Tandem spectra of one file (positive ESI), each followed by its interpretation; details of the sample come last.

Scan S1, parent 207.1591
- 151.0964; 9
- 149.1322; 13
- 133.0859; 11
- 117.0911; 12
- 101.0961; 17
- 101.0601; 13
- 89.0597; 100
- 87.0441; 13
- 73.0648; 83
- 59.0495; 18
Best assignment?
Fragments: 101.0961 C6H13O+, 101.0601 C5H9O2+, 89.0597 C4H9O2+, 87.0441 C4H7O2+, 73.0648 C4H9O+, 59.0495 C3H7O+. Likely formula C10H22O4 ([M+H]+, ion C10H23O4+). Likely class: Organooxygen compounds. Elutes at 2.6 min.
Structure candidates for C10H22O4 [M+H]+, most likely first: 23% COCC(C)OCC(C)OCC(C)O | 5% 3-[3-(3-methoxypropoxy)propoxy]propan-1-ol, COCCCOCCCOCCCO | 3% 1-[1-(2-methoxypropoxy)propan-2-yloxy]propan-2-ol, COC(C)COCC(C)OCC(C)O | 69% none of these

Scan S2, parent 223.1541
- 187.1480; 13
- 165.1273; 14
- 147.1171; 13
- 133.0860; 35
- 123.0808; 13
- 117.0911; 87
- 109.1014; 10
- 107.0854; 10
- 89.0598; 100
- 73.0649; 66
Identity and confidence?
Main product ions: 117.0911 C6H13O2+, 89.0598 C4H9O2+. Likely formula C10H22O5 ([M+H]+, ion C10H23O5+). Likely class: Organooxygen compounds. Elutes at 2.6 min.
Structure candidates for C10H22O5 [M+H]+, most likely first: 32% 3,6,9,12-Tetraoxatetradecan-1-ol, CCOCCOCCOCCOCCO | 68% none of these

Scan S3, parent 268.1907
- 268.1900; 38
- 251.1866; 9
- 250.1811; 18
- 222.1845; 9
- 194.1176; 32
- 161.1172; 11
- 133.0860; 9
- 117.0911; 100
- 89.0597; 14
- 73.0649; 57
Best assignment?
Main product ions: 194.1176 C11H16NO2+, 117.0911 C6H13O2+, 73.0649 C4H9O+. Ion formula C15H26NO3+; adduct and structure open. Elutes at 2.6 min.

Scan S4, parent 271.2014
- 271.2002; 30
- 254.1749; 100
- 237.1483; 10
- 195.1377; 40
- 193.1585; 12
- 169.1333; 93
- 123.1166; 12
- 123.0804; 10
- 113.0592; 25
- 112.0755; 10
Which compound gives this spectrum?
Main product ions: 254.1749 C14H24NO3+, 195.1377 C12H19O2+, 193.1585 C13H21O+, 169.1333 C9H17N2O+, 123.1166 C9H15+, 113.0592 C6H9O2+. Tentative composition C14H27N2O3+. Elutes at 2.6 min.

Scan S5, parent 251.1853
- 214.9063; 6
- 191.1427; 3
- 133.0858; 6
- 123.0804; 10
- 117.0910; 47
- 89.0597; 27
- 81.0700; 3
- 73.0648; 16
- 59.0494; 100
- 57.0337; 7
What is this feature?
Fragment formulas: 117.0910 C6H13O2+, 59.0494 C3H7O+. Likely formula C12H26O5 ([M+H]+, ion C12H27O5+). Likely class: Organooxygen compounds. Elutes at 2.6 min.

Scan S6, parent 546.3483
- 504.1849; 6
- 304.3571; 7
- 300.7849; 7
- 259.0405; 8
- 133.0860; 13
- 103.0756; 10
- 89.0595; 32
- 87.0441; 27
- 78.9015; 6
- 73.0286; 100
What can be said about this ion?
Fragment formulas: 89.0595 C4H9O2+, 73.0286 C3H5O2+. Likely formula C24H48O12 ([M+NH4]+, ion C24H52NO12+). Elutes at 2.6 min.
Structure candidates for C24H48O12 [M+NH4]+, most likely first: 12% CCOC(=O)CCOCCOCCOCCOCCOCCOCCOCCOCCOCCOC | 88% none of these

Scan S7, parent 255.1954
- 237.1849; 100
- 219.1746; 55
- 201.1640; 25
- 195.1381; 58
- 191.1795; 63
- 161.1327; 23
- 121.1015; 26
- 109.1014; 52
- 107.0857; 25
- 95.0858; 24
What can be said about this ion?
Main product ions: 237.1849 C15H25O2+, 195.1381 C12H19O2+, 191.1795 C14H23+. Ion formula C15H27O3+; adduct and structure open. Elutes at 2.6 min.

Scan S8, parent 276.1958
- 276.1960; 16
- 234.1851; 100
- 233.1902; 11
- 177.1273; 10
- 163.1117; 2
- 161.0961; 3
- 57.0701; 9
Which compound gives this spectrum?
Peaks explained: 234.1851 C15H24NO+, 233.1902 C16H25O+, 177.1273 C12H17O+, 57.0701 C4H9+. Ion formula C17H26NO2+; adduct and structure open. Elutes at 2.7 min.

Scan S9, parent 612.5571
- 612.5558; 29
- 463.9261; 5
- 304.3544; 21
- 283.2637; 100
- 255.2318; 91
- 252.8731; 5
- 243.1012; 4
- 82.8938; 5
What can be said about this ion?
Assigned ions: 283.2637 C18H35O2+, 255.2318 C16H31O2+. Ion formula C37H74NO5+; adduct and structure open. Elutes at 2.7 min.

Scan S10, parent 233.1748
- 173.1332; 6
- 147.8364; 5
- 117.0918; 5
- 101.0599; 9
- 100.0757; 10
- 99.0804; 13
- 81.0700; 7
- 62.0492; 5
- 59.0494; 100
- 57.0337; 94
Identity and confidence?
Assigned ions: 99.0804 C6H11O+, 59.0494 C3H7O+, 57.0337 C3H5O+. Ion formula C12H25O4+; adduct and structure open. Elutes at 2.7 min.
Structure candidates, most likely first: 5% C=CCOCC(C)OCC(C)OCC(C)O as [M+H]+ | 5% Tetrapropylene glycol, CC(O)COC(C)COC(C)COC(C)CO as [M+H-H2O]+ | 90% none of these

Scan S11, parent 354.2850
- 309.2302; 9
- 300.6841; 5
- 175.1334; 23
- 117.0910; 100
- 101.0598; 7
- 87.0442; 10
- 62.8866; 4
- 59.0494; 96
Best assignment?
Fragments: 175.1334 C9H19O3+, 117.0910 C6H13O2+, 87.0442 C4H7O2+, 59.0494 C3H7O+. Likely formula C17H36O6 ([M+NH4]+, ion C17H40NO6+). Likely class: Organooxygen compounds. Elutes at 2.7 min.
Structure candidates for C17H36O6 [M+NH4]+, most likely first: 46% CCOCC(C)OCC(C)OCC(C)OCC(C)OCC(C)O | 29% CCOC(C)COC(C)COC(C)COC(C)COC(C)CO | 25% none of these

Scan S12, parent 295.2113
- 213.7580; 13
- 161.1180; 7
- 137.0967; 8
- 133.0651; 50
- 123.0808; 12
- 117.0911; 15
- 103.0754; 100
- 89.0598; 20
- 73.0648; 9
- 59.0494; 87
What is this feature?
Main product ions: 103.0754 C5H11O2+, 59.0494 C3H7O+. Likely formula C14H30O6 ([M+H]+, ion C14H31O6+). Likely class: Organooxygen compounds. Elutes at 2.7 min.

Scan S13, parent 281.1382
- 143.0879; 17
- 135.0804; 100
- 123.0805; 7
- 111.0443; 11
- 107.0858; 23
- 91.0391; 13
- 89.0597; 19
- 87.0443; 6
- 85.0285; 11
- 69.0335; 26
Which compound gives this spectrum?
Assigned ions: 135.0804 C9H11O+, 107.0858 C8H11+, 91.0391 C3H7O3+, 89.0597 C4H9O2+, 85.0285 C4H5O2+, 69.0335 C4H5O+. Ion formula C15H21O5+; adduct and structure open. Elutes at 2.7 min.
Structure candidates for C15H22O6 [M+H-H2O]+, most likely first: 27% Cc1ccc(C2OC(CO)C(O)C(C(O)CO)O2)cc1C | 9% Cc1ccc(C2OCC(O)C(C(O)C(O)CO)O2)cc1C | 7% Cc1ccc(C2OCC(O)C(C(O)C(O)CO)O2)c(C)c1 | 57% none of these

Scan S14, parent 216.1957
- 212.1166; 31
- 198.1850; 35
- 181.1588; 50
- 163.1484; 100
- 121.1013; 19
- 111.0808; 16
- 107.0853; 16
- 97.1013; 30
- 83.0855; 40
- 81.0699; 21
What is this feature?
Fragment formulas: 198.1850 C12H24NO+, 181.1588 C12H21O+, 163.1484 C12H19+, 97.1013 C7H13+, 83.0855 C6H11+, 81.0699 C6H9+. Ion formula C12H26NO2+; adduct and structure open. Elutes at 2.7 min.

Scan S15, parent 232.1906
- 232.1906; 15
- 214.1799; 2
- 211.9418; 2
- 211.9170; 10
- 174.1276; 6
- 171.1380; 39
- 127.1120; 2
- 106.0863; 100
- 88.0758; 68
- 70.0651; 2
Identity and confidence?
Assigned ions: 171.1380 C10H19O2+, 106.0863 C4H12NO2+, 88.0758 C4H10NO+. Ion formula C12H26NO3+; adduct and structure open. Elutes at 2.8 min.

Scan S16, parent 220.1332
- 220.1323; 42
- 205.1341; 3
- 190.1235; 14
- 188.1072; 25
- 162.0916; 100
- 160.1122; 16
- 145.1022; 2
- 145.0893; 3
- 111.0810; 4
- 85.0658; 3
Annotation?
Assigned ions: 188.1072 C12H14NO+, 162.0916 C10H12NO+, 160.1122 C11H14N+. Ion formula C13H18NO2+; adduct and structure open. Elutes at 2.8 min.

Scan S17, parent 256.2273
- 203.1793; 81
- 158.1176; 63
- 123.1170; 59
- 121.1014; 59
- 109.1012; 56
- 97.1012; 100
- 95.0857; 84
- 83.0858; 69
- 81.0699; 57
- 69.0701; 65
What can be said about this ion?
Main product ions: 203.1793 C15H23+, 97.1012 C7H13+, 95.0857 C7H11+, 83.0858 C6H11+. Ion formula C15H30NO2+; adduct and structure open. Elutes at 2.8 min.

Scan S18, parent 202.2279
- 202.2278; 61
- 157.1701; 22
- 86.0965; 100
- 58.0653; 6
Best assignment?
Fragments: 157.1701 C9H21N2+, 86.0965 C5H12N+. Ion formula C11H28N3+; adduct and structure open. Likely class: Organonitrogen compounds. Elutes at 2.8 min.
Structure candidates for C11H27N3 [M+H]+, most likely first: 37% 2,6,10-Trimethyl-2,6,10-triazaundecane, CN(C)CCCN(C)CCCN(C)C | 63% none of these

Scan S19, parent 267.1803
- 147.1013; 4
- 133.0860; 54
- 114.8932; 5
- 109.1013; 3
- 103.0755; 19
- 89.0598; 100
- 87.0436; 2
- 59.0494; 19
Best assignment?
Assigned ions: 133.0860 C6H13O3+, 89.0598 C4H9O2+. Likely formula C12H26O6 ([M+H]+, ion C12H27O6+). Elutes at 2.9 min.
Structure candidates for C12H26O6 [M+H]+, most likely first: 8% CC(O)COCCOCCOCCOCC(C)O | 5% CC(CO)OCCOCCOCCOC(C)CO | 5% OCCCOCCOCCOCCOCCCO | 4% CC(CO)OCC(C)OCCOCCOCCO (in silico) | 3% CC(O)COC(C)COCCOCCOCCO (in silico) | 75% none of these

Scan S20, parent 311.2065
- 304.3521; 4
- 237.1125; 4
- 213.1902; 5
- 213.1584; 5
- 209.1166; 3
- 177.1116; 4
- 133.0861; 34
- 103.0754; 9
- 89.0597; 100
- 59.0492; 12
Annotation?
Fragment formulas: 177.1116 C8H17O4+, 133.0861 C6H13O3+, 103.0754 C5H11O2+, 89.0597 C4H9O2+, 59.0492 C3H7O+. Likely formula C14H30O7 ([M+H]+, ion C14H31O7+). Likely class: Organooxygen compounds. Elutes at 2.9 min.
Structure candidates for C14H30O7 [M+H]+, most likely first: 8% CC(O)COC(C)COCCOCCOCCOCCO (in silico) | 7% CC(CO)OCC(C)OCCOCCOCCOCCO (in silico) | 3% CC(O)COCCOCCOCCOCCOCC(C)O (in silico) | 82% none of these

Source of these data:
Organism or sample type: Komagataella phaffii
Acquired on: Q Exactive HF
Sample: material: yeast cells lipid extract; method: 2D HILIC-RP LC-MS/MS, positive mode, Q Exactive HF, data-dependent
Dataset: Komagataella phaffii lipids 2D RP HILIC
Repository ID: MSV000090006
